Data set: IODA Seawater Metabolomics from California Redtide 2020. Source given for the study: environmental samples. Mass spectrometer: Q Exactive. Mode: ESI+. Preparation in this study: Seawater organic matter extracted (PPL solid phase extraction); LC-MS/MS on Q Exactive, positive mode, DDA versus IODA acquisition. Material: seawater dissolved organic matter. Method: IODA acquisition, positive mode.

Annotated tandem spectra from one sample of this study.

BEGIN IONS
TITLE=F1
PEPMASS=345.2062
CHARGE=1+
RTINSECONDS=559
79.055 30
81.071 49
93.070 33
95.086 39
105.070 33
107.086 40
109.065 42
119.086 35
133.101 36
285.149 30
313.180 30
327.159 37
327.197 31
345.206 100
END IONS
Fragments: 119.086 C9H11+, 109.065 C7H9O+, 107.086 C8H11+, 105.070 C8H9+, 95.086 C7H11+, 81.071 C6H9+. Ion formula C21H29O4+; adduct and structure open.

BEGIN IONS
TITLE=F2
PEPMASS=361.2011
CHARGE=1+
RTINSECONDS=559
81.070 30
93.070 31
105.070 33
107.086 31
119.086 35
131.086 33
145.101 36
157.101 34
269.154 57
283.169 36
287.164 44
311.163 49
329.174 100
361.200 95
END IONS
Peaks explained: 329.174 C20H25O4+, 311.163 C20H23O3+, 269.154 C18H21O2+. Ion formula C21H29O5+; adduct and structure open.

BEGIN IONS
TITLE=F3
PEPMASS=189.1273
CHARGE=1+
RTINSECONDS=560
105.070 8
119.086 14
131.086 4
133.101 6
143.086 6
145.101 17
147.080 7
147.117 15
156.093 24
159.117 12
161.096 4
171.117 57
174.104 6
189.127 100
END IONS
Fragments: 171.117 C13H15+, 147.117 C11H15+. Ion formula C13H17O+; adduct and structure open.

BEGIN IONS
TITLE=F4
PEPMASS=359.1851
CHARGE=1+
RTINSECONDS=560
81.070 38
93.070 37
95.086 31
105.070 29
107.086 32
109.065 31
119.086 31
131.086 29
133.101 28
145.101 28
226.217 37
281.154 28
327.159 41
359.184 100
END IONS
Ion formula C21H27O5+; adduct and structure open.

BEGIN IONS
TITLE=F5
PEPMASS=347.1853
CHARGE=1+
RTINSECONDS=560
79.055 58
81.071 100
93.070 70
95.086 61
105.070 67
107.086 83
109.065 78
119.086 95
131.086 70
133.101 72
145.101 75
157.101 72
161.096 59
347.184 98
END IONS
Main product ions: 157.101 C12H13+, 119.086 C9H11+, 109.065 C7H9O+, 107.086 C8H11+, 93.070 C7H9+, 81.071 C6H9+. Ion formula C20H27O5+; adduct and structure open.

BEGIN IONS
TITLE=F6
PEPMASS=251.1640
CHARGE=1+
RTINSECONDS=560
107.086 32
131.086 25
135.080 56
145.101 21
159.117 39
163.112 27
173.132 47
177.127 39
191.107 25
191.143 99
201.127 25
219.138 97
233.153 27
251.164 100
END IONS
Fragments: 219.138 C14H19O2+, 191.143 C13H19O+, 177.127 C12H17O+, 173.132 C13H17+, 159.117 C12H15+, 107.086 C8H11+. C15H23O3+; most likely C15H22O3 as [M+H]+. No structure assigned.

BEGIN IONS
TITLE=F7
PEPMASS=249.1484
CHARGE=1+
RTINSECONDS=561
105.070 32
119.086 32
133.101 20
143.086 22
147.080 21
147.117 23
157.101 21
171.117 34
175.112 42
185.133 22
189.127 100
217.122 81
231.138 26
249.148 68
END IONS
Fragment formulas: 217.122 C14H17O2+, 189.127 C13H17O+, 175.112 C12H15O+, 171.117 C13H15+. Ion formula C15H21O3+; adduct and structure open.

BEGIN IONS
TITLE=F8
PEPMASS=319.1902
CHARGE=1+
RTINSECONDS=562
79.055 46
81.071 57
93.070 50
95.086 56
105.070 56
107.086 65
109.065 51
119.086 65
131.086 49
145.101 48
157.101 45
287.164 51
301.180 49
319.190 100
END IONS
Ion formula C19H27O4+; adduct and structure open.
